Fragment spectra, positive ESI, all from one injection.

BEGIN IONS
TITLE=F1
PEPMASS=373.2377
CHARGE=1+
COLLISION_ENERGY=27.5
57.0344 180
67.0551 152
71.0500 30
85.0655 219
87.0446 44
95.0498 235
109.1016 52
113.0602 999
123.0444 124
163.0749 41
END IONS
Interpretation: Main product ions: 113.0602 C6H9O2+, 95.0498 C6H7O+, 85.0655 C5H9O+, 57.0344 C3H5O+. Composition C23H33O4+; not identified further. Confidence 0.91.

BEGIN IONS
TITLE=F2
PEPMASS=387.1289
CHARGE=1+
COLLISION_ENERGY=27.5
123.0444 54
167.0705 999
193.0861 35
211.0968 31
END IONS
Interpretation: Peaks explained: 167.0705 C9H11O3+, 123.0444 C7H7O2+. Composition C17H23O10+; not identified further. Confidence 0.98.

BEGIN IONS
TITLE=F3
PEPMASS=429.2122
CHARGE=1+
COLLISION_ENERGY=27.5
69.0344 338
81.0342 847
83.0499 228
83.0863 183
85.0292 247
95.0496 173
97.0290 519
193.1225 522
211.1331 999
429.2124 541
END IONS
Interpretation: Fragment formulas: 211.1331 C12H19O3+, 193.1225 C12H17O2+, 81.0342 C5H5O+. Composition C21H33O9+; not identified further. Confidence 0.99.

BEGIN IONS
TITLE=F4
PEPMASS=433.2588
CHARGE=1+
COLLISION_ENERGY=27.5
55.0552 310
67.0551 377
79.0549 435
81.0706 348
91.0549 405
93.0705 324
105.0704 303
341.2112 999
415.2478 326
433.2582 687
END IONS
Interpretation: Fragments: 341.2112 C22H29O3+, 91.0549 C7H7+, 79.0549 C6H7+. Composition C25H37O6+; not identified further. Confidence 1.00.

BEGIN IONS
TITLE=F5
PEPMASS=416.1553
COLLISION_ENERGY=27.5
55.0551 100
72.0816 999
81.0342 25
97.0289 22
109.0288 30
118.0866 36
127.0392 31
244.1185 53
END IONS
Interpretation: No annotation.

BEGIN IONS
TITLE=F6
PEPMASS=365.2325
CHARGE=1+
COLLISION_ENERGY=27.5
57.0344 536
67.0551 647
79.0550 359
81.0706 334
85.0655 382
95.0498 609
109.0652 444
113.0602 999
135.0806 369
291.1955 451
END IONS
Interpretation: Fragments: 291.1955 C18H27O3+, 113.0602 C6H9O2+, 109.0652 C7H9O+, 95.0498 C6H7O+, 67.0551 C5H7+, 57.0344 C3H5O+. Composition C21H33O5+; not identified further. Confidence 0.99.

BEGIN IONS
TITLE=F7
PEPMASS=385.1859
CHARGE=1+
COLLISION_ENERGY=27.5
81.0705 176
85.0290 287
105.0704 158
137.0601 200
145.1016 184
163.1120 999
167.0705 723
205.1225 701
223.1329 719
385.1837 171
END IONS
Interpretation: Assigned ions: 223.1329 C13H19O3+, 205.1225 C13H17O2+, 167.0705 C9H11O3+, 163.1120 C11H15O+. Composition C19H29O8+; not identified further. Confidence 1.00.

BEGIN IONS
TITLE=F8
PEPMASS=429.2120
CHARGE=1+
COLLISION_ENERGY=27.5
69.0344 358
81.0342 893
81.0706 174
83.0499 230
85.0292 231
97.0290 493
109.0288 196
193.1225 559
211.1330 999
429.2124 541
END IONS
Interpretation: Fragment formulas: 211.1330 C12H19O3+, 193.1225 C12H17O2+, 81.0342 C5H5O+. Composition C21H33O9+; not identified further. Confidence 0.99.

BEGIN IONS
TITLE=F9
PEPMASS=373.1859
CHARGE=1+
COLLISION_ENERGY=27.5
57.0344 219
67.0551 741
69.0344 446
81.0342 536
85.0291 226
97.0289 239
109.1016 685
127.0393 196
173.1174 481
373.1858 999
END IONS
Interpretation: Composition C18H29O8+; not identified further. Confidence 0.96.

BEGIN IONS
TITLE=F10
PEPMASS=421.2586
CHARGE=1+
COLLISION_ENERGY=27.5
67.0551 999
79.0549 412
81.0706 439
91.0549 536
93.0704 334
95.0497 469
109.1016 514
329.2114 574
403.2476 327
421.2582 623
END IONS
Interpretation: Composition C24H37O6+; not identified further. Confidence 0.99.

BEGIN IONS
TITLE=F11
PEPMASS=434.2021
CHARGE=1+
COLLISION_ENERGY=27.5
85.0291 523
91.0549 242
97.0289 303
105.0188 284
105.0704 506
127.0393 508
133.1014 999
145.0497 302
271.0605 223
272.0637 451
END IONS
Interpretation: Main product ions: 133.1014 C10H13+, 127.0393 C6H7O3+, 105.0704 C8H9+, 85.0291 C4H5O2+. Ion C19H32NO10+, likely [M+NH4]+ of C19H28O10; structure open. Confidence 0.98.

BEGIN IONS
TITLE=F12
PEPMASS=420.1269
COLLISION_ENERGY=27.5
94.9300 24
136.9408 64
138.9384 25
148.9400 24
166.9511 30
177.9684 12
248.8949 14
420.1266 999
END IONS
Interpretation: No confident match or formula.

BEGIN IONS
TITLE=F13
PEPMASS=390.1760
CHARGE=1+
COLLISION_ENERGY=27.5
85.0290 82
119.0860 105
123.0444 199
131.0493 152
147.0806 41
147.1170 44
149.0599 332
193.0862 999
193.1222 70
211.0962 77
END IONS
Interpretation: Main product ions: 193.0862 C11H13O3+, 149.0599 C9H9O2+, 123.0444 C7H7O2+. Ion C17H28NO9+, likely [M+NH4]+ of C17H24O9; structure open. Confidence 0.96.

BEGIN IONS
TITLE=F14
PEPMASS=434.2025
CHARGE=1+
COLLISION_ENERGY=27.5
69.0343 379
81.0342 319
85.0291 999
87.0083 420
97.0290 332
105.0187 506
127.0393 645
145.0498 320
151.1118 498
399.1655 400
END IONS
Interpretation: Fragment formulas: 399.1655 C19H27O9+, 151.1118 C10H15O+, 127.0393 C6H7O3+, 105.0187 C3H5O4+, 87.0083 C3H3O3+, 85.0291 C4H5O2+. Ion C19H32NO10+, likely [M+NH4]+ of C19H28O10; structure open. Confidence 0.95.

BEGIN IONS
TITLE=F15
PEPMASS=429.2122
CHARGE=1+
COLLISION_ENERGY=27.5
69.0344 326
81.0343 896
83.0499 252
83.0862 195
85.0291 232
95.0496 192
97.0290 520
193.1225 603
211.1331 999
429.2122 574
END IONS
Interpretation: Peaks explained: 211.1331 C12H19O3+, 193.1225 C12H17O2+, 81.0343 C5H5O+. Composition C21H33O9+; not identified further. Confidence 0.99.

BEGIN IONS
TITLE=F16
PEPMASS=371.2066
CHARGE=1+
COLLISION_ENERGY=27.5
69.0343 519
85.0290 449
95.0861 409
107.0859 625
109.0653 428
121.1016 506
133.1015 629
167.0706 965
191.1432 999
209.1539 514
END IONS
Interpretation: Fragments: 209.1539 C13H21O2+, 191.1432 C13H19O+, 167.0706 C9H11O3+, 133.1015 C10H13+, 107.0859 C8H11+, 69.0343 C4H5O+. Ion C19H31O7+, likely [M+H]+ of C19H30O7; structure open. Confidence 0.84.

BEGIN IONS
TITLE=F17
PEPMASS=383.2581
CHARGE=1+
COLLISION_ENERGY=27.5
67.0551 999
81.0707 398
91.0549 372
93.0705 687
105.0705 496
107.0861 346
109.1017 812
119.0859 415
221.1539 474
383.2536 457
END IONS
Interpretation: Assigned ions: 109.1017 C8H13+, 67.0551 C5H7+. Composition C25H35O3+; not identified further. Class: Prenol lipids. Confidence 1.00.

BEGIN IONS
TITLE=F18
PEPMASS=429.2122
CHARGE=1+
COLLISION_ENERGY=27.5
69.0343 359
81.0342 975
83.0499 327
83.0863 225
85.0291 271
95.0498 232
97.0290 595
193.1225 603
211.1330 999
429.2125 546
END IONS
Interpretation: Fragment formulas: 211.1330 C12H19O3+, 81.0342 C5H5O+. Composition C21H33O9+; not identified further. Confidence 0.99.

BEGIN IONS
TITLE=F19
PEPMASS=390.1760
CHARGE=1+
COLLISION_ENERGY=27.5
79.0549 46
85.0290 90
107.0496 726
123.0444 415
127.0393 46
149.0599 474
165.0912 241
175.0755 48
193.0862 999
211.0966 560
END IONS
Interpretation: Assigned ions: 211.0966 C11H15O4+, 193.0862 C11H13O3+, 149.0599 C9H9O2+, 107.0496 C7H7O+. Ion C17H28NO9+, likely [M+NH4]+ of C17H24O9; structure open. Confidence 0.95.

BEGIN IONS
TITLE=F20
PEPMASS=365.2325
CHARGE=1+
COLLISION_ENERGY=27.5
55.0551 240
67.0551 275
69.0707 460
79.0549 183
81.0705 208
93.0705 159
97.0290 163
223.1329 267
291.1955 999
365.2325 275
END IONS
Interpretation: Fragments: 291.1955 C18H27O3+, 223.1329 C13H19O3+, 81.0705 C6H9+, 69.0707 C5H9+, 67.0551 C5H7+, 55.0551 C4H7+. Composition C21H33O5+; not identified further. Confidence 0.99.

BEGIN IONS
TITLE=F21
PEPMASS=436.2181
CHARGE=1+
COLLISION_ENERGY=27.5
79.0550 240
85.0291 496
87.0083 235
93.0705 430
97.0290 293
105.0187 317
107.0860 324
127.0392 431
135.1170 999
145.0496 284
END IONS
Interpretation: Main product ions: 135.1170 C10H15+, 127.0392 C6H7O3+, 107.0860 C8H11+, 105.0187 C3H5O4+, 93.0705 C7H9+, 85.0291 C4H5O2+. Ion C19H34NO10+, likely [M+NH4]+ of C19H30O10; structure open. Confidence 0.98.
Structure candidates for C19H30O10 [M+NH4]+, most likely first: 11% CC(C)C1=CC(OC2OC(COC(=O)CC(=O)O)C(O)C(O)C2O)C(C)(O)CC1; 4% CC(C)C1=C(OC2OC(COC(=O)CC(=O)O)C(O)C(O)C2O)CC(C)(O)CC1; 85% something else

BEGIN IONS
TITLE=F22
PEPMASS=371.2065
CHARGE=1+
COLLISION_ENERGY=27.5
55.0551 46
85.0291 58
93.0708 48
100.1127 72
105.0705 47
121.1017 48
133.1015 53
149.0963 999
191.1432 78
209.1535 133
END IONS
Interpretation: Fragments: 209.1535 C13H21O2+, 191.1432 C13H19O+, 149.0963 C10H13O+, 133.1015 C10H13+, 93.0708 C7H9+, 85.0291 C4H5O2+. Composition C19H31O7+; not identified further. Confidence 1.00.

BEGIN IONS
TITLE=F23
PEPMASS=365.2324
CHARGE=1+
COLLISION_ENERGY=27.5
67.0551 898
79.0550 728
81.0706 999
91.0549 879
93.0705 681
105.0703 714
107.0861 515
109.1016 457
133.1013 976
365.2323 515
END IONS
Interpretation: Fragment formulas: 133.1013 C10H13+, 81.0706 C6H9+. Composition C21H33O5+; not identified further. Confidence 1.00.

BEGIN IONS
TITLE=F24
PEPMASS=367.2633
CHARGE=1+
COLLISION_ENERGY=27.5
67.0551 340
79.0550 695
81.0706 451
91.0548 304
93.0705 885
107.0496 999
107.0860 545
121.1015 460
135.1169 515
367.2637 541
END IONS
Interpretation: Assigned ions: 107.0496 C7H7O+, 93.0705 C7H9+. Composition C25H35O2+; not identified further. Confidence 0.96.

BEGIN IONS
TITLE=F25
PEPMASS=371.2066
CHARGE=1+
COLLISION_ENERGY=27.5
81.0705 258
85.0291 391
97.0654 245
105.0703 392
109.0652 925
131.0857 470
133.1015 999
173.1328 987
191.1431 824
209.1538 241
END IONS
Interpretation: Fragment formulas: 191.1431 C13H19O+, 173.1328 C13H17+, 133.1015 C10H13+, 131.0857 C10H11+, 109.0652 C7H9O+, 105.0703 C8H9+. Composition C19H31O7+; not identified further. Class: Prenol lipids. Confidence 1.00.

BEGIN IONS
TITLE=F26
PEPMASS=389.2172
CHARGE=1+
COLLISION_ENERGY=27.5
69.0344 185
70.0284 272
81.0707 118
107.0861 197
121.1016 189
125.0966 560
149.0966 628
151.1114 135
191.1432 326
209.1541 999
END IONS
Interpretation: Main product ions: 209.1541 C13H21O2+, 191.1432 C13H19O+, 149.0966 C10H13O+, 125.0966 C8H13O+. Ion C19H33O8+, likely [M+H]+ of C19H32O8; structure open. Class: Fatty Acyls. Confidence 0.94.

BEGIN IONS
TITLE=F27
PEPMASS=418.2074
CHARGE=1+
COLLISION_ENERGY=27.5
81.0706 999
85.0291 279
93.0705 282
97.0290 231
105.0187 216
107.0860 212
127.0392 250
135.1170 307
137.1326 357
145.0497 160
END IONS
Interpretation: Peaks explained: 137.1326 C10H17+, 135.1170 C10H15+, 81.0706 C6H9+. Ion C19H32NO9+, likely [M+NH4]+ of C19H28O9; structure open. Class: Prenol lipids. Confidence 1.00.

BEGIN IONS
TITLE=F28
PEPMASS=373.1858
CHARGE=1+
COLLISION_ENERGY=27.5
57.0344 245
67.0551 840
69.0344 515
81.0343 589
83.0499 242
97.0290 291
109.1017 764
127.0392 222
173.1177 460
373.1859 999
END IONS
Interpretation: Assigned ions: 109.1017 C8H13+, 81.0343 C5H5O+, 69.0344 C4H5O+, 67.0551 C5H7+. Composition C18H29O8+; not identified further. Confidence 0.96.

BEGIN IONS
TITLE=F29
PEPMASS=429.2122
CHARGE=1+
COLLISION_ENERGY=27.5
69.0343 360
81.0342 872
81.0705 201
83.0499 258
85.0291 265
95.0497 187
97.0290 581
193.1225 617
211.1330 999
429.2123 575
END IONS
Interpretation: Peaks explained: 211.1330 C12H19O3+, 193.1225 C12H17O2+, 97.0290 C5H5O2+, 81.0342 C5H5O+. Composition C21H33O9+; not identified further. Confidence 0.99.

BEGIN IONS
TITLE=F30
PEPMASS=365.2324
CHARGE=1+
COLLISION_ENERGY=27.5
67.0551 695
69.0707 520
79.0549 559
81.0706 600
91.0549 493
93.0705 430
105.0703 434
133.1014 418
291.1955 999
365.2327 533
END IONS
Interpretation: Assigned ions: 291.1955 C18H27O3+, 81.0706 C6H9+, 79.0549 C6H7+, 67.0551 C5H7+. Composition C21H33O5+; not identified further. Confidence 1.00.

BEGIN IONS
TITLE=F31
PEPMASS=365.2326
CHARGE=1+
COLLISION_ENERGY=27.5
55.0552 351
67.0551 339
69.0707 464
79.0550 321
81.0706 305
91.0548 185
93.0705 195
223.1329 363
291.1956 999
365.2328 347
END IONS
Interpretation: Composition C21H33O5+; not identified further. Confidence 0.99.

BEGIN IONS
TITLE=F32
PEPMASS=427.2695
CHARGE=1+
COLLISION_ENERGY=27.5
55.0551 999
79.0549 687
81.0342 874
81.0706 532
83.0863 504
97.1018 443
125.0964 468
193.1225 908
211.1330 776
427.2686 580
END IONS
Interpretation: Main product ions: 193.1225 C12H17O2+, 55.0551 C4H7+. Composition C23H39O7+; not identified further. Confidence 0.95.

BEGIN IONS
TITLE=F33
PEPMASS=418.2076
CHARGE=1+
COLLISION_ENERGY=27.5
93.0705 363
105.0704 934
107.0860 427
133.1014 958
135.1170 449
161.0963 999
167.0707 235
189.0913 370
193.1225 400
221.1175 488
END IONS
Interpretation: Assigned ions: 161.0963 C11H13O+, 133.1014 C10H13+, 105.0704 C8H9+. Ion C19H32NO9+, likely [M+NH4]+ of C19H28O9; structure open. Confidence 0.97.

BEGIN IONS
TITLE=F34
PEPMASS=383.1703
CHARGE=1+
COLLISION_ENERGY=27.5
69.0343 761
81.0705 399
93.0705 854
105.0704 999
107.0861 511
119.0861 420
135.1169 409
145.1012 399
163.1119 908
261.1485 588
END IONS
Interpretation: Fragment formulas: 163.1119 C11H15O+, 105.0704 C8H9+, 93.0705 C7H9+, 69.0343 C4H5O+. Composition C19H27O8+; not identified further. Confidence 0.93.

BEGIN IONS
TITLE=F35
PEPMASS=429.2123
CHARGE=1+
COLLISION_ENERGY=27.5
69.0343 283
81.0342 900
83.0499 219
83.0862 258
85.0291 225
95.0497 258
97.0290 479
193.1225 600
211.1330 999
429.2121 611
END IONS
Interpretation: Fragment formulas: 211.1330 C12H19O3+, 193.1225 C12H17O2+, 81.0342 C5H5O+. Composition C21H33O9+; not identified further. Confidence 0.99.

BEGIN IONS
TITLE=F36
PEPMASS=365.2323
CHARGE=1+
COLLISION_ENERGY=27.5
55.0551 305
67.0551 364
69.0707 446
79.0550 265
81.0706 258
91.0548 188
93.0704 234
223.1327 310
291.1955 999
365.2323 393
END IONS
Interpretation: Assigned ions: 291.1955 C18H27O3+, 69.0707 C5H9+, 67.0551 C5H7+. Composition C21H33O5+; not identified further. Confidence 0.99.

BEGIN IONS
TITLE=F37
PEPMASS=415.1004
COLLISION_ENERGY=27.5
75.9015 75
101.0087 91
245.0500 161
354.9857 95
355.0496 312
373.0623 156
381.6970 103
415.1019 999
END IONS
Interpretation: Not annotated.

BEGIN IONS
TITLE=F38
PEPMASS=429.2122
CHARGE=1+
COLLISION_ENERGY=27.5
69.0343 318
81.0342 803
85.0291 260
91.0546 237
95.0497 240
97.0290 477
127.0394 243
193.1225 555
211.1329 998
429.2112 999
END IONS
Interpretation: Fragments: 211.1329 C12H19O3+, 81.0342 C5H5O+. Composition C21H33O9+; not identified further. Confidence 0.99.

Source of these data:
Species named by the depositors: Toxicodendron succedaneum
MS platform: Q Exactive
Title: Reference metabolome of Toxicodendron succedaneum, several tissues, redundant spectra removed
